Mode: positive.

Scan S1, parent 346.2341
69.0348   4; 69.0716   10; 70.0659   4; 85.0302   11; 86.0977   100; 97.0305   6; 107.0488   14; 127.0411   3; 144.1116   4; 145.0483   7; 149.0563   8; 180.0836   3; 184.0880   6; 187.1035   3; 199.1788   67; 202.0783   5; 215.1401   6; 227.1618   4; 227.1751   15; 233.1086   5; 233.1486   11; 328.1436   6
Ion C16H32N3O5+, likely [M+H]+ of C16H31N3O5; structure open. Likely class: Polypeptides. (p = 0.94). Eluted at 3.2 min.
Peak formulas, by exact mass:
233.1486 C10H21N2O4+
227.1751 C12H23N2O2+
215.1401 C10H19N2O3+
184.0880 C11H10N3+
149.0563 C4H9N2O4+
107.0488 C7H7O+
86.0977 C5H12N+

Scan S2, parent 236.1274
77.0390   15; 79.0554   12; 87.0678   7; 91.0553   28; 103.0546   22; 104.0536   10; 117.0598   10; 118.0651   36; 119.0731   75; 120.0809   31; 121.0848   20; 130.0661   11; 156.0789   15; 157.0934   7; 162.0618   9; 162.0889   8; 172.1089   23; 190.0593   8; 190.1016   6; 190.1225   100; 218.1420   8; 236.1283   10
Ion C13H18NO3+, likely [M+H]+ of C13H17NO3; structure open. Likely class: Carboxylic acids and derivatives. (p = 0.96). Eluted at 3.2 min.
Peak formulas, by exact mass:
236.1283 precursor
190.1225 C12H16NO+ loss of CH2O2
130.0661 C9H8N+
120.0809 C8H10N+
119.0731 C8H9N+•
118.0651 C8H8N+
103.0546 C8H7+
91.0553 C7H7+
79.0554 C6H7+
77.0390 C6H5+

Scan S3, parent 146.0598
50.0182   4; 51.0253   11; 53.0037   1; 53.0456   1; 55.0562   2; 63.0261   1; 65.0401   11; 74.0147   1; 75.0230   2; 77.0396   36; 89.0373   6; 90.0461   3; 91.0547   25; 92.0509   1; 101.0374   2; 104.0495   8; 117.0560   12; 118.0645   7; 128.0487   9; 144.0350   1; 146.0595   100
Composition C9H8NO+; not identified further. Likely class: Quinolines and derivatives. (p = 1.00). Eluted at 3.0 min.
Peak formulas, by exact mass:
146.0595 precursor
128.0487 C9H6N+ loss of H2O
118.0645 C8H8N+ loss of CO
104.0495 C7H6N+ loss of C2H2O
91.0547 C7H7+ loss of C2HNO
77.0396 C6H5+ loss of C3H3NO

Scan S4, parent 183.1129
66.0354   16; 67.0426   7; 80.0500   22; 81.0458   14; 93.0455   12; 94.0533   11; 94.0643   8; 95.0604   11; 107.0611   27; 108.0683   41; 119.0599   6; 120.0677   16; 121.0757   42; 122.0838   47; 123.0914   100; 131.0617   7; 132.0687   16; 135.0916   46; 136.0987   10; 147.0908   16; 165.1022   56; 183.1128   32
Composition C9H15N2O2+; not identified further. (p = 0.99). Eluted at 3.3 min.
Peak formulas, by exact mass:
183.1128 precursor
165.1022 C9H13N2O+ loss of H2O
147.0908 C9H11N2+ loss of 2 H2O
135.0916 C8H11N2+ loss of CH4O2
132.0687 C8H8N2+•
131.0617 C8H7N2+ loss of CH8O2
123.0914 C7H11N2+ loss of C2H4O2
122.0838 C7H10N2+•
121.0757 C7H9N2+ loss of C2H6O2
120.0677 C7H8N2+•
119.0599 C7H7N2+ loss of C2H8O2
108.0683 C6H8N2+•
107.0611 C6H7N2+ loss of C3H8O2
95.0604 C5H7N2+ loss of C4H8O2
94.0643 C6H8N+ loss of C3H7NO2
94.0533 C5H6N2+•
93.0455 C5H5N2+ loss of C4H10O2
81.0458 C4H5N2+
80.0500 C5H6N+

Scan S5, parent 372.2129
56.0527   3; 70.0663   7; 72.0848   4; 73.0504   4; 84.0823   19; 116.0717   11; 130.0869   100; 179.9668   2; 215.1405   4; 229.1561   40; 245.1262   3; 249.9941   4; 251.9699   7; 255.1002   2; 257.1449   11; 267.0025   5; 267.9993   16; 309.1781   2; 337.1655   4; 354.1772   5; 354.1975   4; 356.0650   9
Ion C17H30N3O6+, likely [M+H]+ of C17H29N3O6; structure open. (p = 0.94). Eluted at 3.1 min.
Peak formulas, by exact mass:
229.1561 C11H21N2O3+
130.0869 C6H12NO2+
116.0717 C5H10NO2+
70.0663 C4H8N+

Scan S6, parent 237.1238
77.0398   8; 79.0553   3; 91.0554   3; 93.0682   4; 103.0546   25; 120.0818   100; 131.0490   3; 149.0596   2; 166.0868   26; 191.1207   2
Ion C12H17N2O3+, likely [M+H]+ of C12H16N2O3; structure open. Likely class: Carboxylic acids and derivatives. (p = 0.96). Eluted at 3.2 min.
Possible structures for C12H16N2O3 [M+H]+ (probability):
2-(ethylcarbamoylamino)-3-phenylpropanoic acid, CCNC(=O)NC(Cc1ccccc1)C(=O)O: 0.14
Ala-phe, CC(N)C(=O)NC(Cc1ccccc1)C(=O)O: 0.11
beta-Ala-Phe, NCCC(=O)NC(Cc1ccccc1)C(=O)O: 0.05
other: 0.70
Peak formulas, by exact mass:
166.0868 C9H12NO2+ loss of C3H5NO
120.0818 C8H10N+
103.0546 C8H7+
77.0398 C6H5+

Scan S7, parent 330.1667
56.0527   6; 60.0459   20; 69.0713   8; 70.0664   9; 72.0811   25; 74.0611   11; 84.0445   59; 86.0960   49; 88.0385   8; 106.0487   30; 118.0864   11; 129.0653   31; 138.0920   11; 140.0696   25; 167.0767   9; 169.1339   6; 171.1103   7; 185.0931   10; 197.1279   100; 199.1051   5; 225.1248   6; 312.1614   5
Composition C14H24N3O6+; not identified further. (p = 0.96). Eluted at 3.0 min.
Possible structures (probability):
Glu-Ile-Ser, CCC(C)C(NC(=O)C(N)CCC(=O)O)C(=O)NC(CO)C(=O)O as [M+H-H2O]+: 0.09
CCC(C)C(NC(=O)C1CCC(=O)N1)C(=O)NC(CO)C(=O)O as [M+H]+ (in silico): 0.06
other: 0.85
Peak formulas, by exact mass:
225.1248 C11H17N2O3+
197.1279 C10H17N2O2+
185.0931 C8H13N2O3+
169.1339 C9H17N2O+
138.0920 C8H12NO+
129.0653 C5H9N2O2+
118.0864 C5H12NO2+
88.0385 C3H6NO2+
86.0960 C5H12N+
84.0445 C4H6NO+
74.0611 C3H8NO+
72.0811 C4H10N+

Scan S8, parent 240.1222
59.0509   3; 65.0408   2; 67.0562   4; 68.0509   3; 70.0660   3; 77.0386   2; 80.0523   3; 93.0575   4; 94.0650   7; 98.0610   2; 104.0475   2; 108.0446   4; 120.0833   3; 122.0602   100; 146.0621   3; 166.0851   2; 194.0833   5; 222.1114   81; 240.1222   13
Ion C12H18NO4+, likely [M+H]+ of C12H17NO4; structure open. (p = 0.98). Eluted at 2.9 min.
Peak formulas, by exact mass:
240.1222 precursor
222.1114 C12H16NO3+ loss of H2O
122.0602 C7H8NO+
94.0650 C6H8N+

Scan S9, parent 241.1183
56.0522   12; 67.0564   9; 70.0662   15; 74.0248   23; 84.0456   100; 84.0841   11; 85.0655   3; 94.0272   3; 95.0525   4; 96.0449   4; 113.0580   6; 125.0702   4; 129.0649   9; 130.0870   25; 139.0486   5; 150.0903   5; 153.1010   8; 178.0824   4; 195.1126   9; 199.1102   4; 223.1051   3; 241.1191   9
Composition C11H17N2O4+; not identified further. (p = 1.00). Eluted at 3.0 min.
Peak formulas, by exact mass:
241.1191 precursor
195.1126 C10H15N2O2+ loss of CH2O2
130.0870 C6H12NO2+
129.0649 C5H9N2O2+
84.0456 C4H6NO+
74.0248 C2H4NO2+
70.0662 C4H8N+

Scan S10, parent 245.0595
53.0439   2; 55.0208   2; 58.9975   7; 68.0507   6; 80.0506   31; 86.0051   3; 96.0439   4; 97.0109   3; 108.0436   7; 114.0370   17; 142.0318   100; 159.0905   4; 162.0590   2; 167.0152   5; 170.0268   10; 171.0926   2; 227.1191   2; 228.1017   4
Ion C9H13N2O4S+, likely [M+H]+ of C9H12N2O4S; structure open. Likely class: Carboxylic acids and derivatives. (p = 0.94). Eluted at 3.0 min.
Possible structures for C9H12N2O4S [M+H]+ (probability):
O=C(O)CNC(=O)C1CSC2CCC(=O)N21 (in silico): 0.10
O=C(O)CNC(=O)C12CCC(=O)N1CCS2 (in silico): 0.05
other: 0.85
Peak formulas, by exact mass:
170.0268 C7H8NO2S+ loss of C2H5NO2
167.0152 C8H7O2S+ loss of CH6N2O2
142.0318 C6H8NOS+
114.0370 C5H8NS+
108.0436 C6H6NO+
96.0439 C5H6NO+
80.0506 C5H6N+
68.0507 C4H6N+

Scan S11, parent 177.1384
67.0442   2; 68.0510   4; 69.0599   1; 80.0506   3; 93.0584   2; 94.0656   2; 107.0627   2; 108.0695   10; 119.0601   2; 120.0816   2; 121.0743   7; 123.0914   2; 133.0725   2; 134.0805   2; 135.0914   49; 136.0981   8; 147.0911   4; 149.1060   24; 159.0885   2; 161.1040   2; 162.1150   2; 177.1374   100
Ion C11H17N2+, likely [M+H]+ of C11H16N2; structure open. (p = 0.99). Eluted at 3.0 min.
Possible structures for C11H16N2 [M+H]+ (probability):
1,2,3,4,6,7,8,9-octahydropyrido[1,2-a]benzimidazole, C1CCc2c(nc3n2CCCC3)C1: 0.11
other: 0.89
Peak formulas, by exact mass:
177.1374 precursor
147.0911 C9H11N2+ loss of C2H6
135.0914 C8H11N2+ loss of C3H6
120.0816 C8H10N+ loss of C3H7N
119.0601 C7H7N2+ loss of C4H10
108.0695 C6H8N2+•
80.0506 C5H6N+ loss of C6H11N

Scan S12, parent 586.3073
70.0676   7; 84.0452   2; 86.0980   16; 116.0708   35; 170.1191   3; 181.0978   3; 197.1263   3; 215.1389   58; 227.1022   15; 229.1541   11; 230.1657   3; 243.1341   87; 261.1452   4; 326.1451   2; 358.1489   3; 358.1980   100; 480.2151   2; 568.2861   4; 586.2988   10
Ion C26H44N5O10+, likely [M+H]+ of C26H43N5O10; structure open. (p = 0.99). Eluted at 2.9 min.
Peak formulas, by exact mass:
358.1980 C16H28N3O6+
243.1341 C11H19N2O4+
229.1541 C11H21N2O3+
227.1022 C10H15N2O4+
215.1389 C10H19N2O3+
116.0708 C5H10NO2+

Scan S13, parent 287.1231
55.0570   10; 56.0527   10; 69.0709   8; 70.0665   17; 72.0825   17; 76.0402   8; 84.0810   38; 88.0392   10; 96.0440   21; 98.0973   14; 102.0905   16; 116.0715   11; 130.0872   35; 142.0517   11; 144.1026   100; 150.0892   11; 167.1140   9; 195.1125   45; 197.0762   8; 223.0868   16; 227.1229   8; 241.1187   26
Composition C12H19N2O6+; not identified further. Likely class: Carboxylic acids and derivatives. (p = 0.96). Eluted at 3.2 min.
Peak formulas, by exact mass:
241.1187 C11H17N2O4+ loss of CH2O2
197.0762 C5H13N2O6+ loss of C7H6
195.1125 C10H15N2O2+ loss of C2H4O4
144.1026 C7H14NO2+
142.0517 C9H6N2+•
130.0872 C6H12NO2+
116.0715 C5H10NO2+
102.0905 C5H12NO+
98.0973 C6H12N+
96.0440 C5H6NO+
88.0392 C3H6NO2+
84.0810 C5H10N+
76.0402 C2H6NO2+
69.0709 C5H9+

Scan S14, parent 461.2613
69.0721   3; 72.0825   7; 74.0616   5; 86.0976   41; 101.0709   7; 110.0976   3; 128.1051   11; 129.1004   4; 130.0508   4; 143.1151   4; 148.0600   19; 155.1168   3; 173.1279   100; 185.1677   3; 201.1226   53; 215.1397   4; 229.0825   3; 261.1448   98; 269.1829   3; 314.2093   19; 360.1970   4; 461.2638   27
Ion C20H37N4O8+, likely [M+H]+ of C20H36N4O8; structure open. (p = 0.98). Eluted at 3.3 min.
Peak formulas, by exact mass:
461.2638 precursor
261.1448 C11H21N2O5+
215.1397 C10H19N2O3+
201.1226 C9H17N2O3+
173.1279 C8H17N2O2+
148.0600 C5H10NO4+
101.0709 C4H9N2O+
86.0976 C5H12N+

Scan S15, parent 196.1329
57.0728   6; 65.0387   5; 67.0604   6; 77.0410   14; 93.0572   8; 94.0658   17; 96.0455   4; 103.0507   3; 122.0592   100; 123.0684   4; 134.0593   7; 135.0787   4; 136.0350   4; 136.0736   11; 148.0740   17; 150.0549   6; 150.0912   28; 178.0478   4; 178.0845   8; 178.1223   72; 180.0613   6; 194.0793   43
Composition C11H18NO2+; not identified further. (p = 0.99). Eluted at 3.1 min.
Peak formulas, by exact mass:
178.1223 C11H16NO+ loss of H2O
150.0912 C9H12NO+ loss of C2H6O
134.0593 C8H8NO+ loss of C3H10O
122.0592 C7H8NO+ loss of C4H10O
96.0455 C5H6NO+
94.0658 C6H8N+
65.0387 C5H5+

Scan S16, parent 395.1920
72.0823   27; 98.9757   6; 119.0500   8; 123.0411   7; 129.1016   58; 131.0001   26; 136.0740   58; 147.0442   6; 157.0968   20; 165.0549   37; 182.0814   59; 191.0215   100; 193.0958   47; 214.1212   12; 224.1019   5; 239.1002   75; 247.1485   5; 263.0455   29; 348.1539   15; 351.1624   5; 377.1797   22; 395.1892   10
Ion C18H27N4O6+, likely [M+H]+ of C18H26N4O6; structure open. Likely class: Polypeptides. (p = 1.00). Eluted at 3.0 min.
Possible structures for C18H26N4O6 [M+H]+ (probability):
CC(C)C(NC(=O)CN)C(=O)NCC(=O)NC(Cc1ccc(O)cc1)C(=O)O (in silico): 0.14
other: 0.86
Peak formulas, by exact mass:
395.1892 precursor
348.1539 C17H22N3O5+ loss of CH5NO
239.1002 C6H15N4O6+
224.1019 C10H14N3O3+
182.0814 C9H12NO3+
165.0549 C9H9O3+
157.0968 C7H13N2O2+
147.0442 C9H7O2+
129.1016 C6H13N2O+
123.0411 C2H7N2O4+
119.0500 C8H7O+

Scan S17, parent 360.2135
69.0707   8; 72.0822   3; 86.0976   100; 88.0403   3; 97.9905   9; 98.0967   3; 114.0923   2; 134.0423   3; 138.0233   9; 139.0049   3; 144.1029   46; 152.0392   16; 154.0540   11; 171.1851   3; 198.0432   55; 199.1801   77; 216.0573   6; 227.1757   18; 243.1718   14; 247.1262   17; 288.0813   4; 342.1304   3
Ion C16H30N3O6+, likely [M+H]+ of C16H29N3O6; structure open. (p = 0.95). Eluted at 3.3 min.
Peak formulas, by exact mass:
243.1718 C12H23N2O3+
227.1757 C12H23N2O2+
199.1801 C11H23N2O+
144.1029 C7H14NO2+
86.0976 C5H12N+
69.0707 C5H9+

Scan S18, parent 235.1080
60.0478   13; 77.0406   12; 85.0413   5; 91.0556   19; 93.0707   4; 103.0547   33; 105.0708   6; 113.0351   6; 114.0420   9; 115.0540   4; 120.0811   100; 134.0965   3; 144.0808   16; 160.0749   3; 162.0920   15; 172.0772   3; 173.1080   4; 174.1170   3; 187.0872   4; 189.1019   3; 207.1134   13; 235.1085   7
Ion C12H15N2O3+, likely [M+H]+ of C12H14N2O3; structure open. Likely class: Carboxylic acids and derivatives. (p = 0.93). Eluted at 3.2 min.
Possible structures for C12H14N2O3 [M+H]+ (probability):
CYCLO(-PHE-SER), O=C1NC(Cc2ccccc2)C(=O)NC1CO: 0.38
other: 0.62
Peak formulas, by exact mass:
235.1085 precursor
207.1134 C11H15N2O2+ loss of CO
187.0872 C11H11N2O+ loss of CH4O2
173.1080 C11H13N2+ loss of CH2O3
162.0920 C10H12NO+ loss of C2H3NO2
144.0808 C10H10N+ loss of C2H5NO3
120.0811 C8H10N+
115.0540 C9H7+
113.0351 C4H5N2O2+
105.0708 C8H9+
103.0547 C8H7+
93.0707 C7H9+

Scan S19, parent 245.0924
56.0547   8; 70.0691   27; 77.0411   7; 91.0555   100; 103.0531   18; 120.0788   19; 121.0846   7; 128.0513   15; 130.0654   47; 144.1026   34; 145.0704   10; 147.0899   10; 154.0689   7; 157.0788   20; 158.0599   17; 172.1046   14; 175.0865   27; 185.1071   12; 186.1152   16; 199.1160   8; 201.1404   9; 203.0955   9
Composition C13H13N2O3+; not identified further. Possibly formed in the source. (p = 0.98). Eluted at 3.1 min.
Peak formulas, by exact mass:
175.0865 C10H11N2O+ loss of C3H2O2
158.0599 C10H8NO+ loss of C3H5NO2
130.0654 C9H8N+
91.0555 C7H7+

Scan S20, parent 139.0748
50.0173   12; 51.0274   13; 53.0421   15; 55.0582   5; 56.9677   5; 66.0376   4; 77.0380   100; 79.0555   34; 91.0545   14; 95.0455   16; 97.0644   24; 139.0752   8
Ion C8H11O2+, likely [M+H]+ of C8H10O2; structure open. (p = 0.96). Eluted at 3.2 min.
Possible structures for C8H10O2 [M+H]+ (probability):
3-Acetyl-2,5-dimethylfuran, CC(=O)c1cc(C)oc1C: 0.24
2-acetyl-3-methylcyclopent-2-en-1-one, CC(=O)C1=C(C)CCC1=O: 0.07
2-Acetyl-3,5-dimethylfuran, CC(=O)c1oc(C)cc1C: 0.05
1-(5-methylfuran-2-yl)propan-2-one, CC(=O)Cc1ccc(C)o1: 0.03
other: 0.61
Peak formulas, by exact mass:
139.0752 precursor
97.0644 C6H9O+ loss of C2H2O
91.0545 C7H7+ loss of CH4O2
77.0380 C6H5+ loss of C2H6O2

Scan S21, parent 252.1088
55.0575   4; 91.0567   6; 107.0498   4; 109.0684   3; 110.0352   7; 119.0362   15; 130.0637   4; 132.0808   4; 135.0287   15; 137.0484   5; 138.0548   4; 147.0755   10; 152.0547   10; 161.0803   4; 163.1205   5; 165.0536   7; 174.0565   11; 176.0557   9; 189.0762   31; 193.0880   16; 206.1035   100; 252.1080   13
Ion C10H14N5O3+, likely [M+H]+ of C10H13N5O3; structure open. Likely class: Carboxylic acids and derivatives. (p = 0.94). Eluted at 3.3 min.
Peak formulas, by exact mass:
252.1080 precursor
206.1035 C9H12N5O+ loss of CH2O2
189.0762 C9H9N4O+ loss of CH5NO2
138.0548 C7H8NO2+
119.0362 C5H3N4+
110.0352 C4H4N3O+

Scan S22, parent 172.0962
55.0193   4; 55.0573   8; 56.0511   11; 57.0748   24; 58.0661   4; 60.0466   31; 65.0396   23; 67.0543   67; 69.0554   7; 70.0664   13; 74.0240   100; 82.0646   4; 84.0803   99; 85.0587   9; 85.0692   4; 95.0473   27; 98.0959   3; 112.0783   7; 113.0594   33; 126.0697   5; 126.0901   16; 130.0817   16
Ion C8H14NO3+, likely [M+H]+ of C8H13NO3; structure open. Likely class: Carboxylic acids and derivatives. (p = 0.91). Eluted at 3.0 min.
Peak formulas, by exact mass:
113.0594 C6H9O2+ loss of C2H5NO
84.0803 C5H10N+ loss of C3H4O3
82.0646 C5H8N+ loss of C3H6O3
74.0240 C2H4NO2+ loss of C6H10O
67.0543 C5H7+
65.0396 C5H5+

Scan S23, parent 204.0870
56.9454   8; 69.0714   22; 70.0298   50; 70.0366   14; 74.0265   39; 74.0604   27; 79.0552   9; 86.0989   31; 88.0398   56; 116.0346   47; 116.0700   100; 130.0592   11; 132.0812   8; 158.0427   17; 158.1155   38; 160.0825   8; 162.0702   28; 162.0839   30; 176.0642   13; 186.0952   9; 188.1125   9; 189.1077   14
Composition C8H14NO5+; not identified further. Likely class: Carboxylic acids and derivatives. (p = 0.95). Eluted at 2.9 min.
Possible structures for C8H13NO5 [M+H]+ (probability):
2-(butanoylamino)butanedioic acid, CCCC(=O)NC(CC(=O)O)C(=O)O: 0.12
2-acetamido-4-ethoxy-4-oxobutanoic acid, CCOC(=O)CC(NC(C)=O)C(=O)O (in silico): 0.04
other: 0.84
Peak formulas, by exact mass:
116.0700 C5H10NO2+ loss of C3H4O3
116.0346 C4H6NO3+ loss of C4H8O2
88.0398 C3H6NO2+
79.0552 C6H7+
74.0604 C3H8NO+
70.0298 C3H4NO+

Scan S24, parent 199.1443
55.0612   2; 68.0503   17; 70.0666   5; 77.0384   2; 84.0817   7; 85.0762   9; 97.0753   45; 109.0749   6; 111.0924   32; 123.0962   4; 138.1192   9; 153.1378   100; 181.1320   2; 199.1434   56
Composition C10H19N2O2+; not identified further. Likely class: Carboxylic acids and derivatives. (p = 1.00). Eluted at 3.3 min.
Peak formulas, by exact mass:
199.1434 precursor
153.1378 C9H17N2+ loss of CH2O2
111.0924 C6H11N2+ loss of C4H8O2
97.0753 C5H9N2+
85.0762 C4H9N2+
84.0817 C5H10N+
68.0503 C4H6N+

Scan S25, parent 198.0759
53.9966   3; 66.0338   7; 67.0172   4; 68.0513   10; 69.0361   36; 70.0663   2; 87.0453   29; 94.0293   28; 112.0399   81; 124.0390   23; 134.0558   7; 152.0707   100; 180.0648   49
Ion C9H12NO4+, likely [M+H]+ of C9H11NO4; structure open. (p = 0.95). Eluted at 3.1 min.
Peak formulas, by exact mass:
180.0648 C9H10NO3+ loss of H2O
152.0707 C8H10NO2+ loss of CH2O2
124.0390 C6H6NO2+ loss of C3H6O2
112.0399 C5H6NO2+ loss of C4H6O2
94.0293 C5H4NO+
87.0453 C4H7O2+
67.0172 C4H3O+
66.0338 C4H4N+

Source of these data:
Source given for the study: vinegar
Instrument: Agilent 5977B,  TripleTOF5600
Run details: material: commercial vinegar
Data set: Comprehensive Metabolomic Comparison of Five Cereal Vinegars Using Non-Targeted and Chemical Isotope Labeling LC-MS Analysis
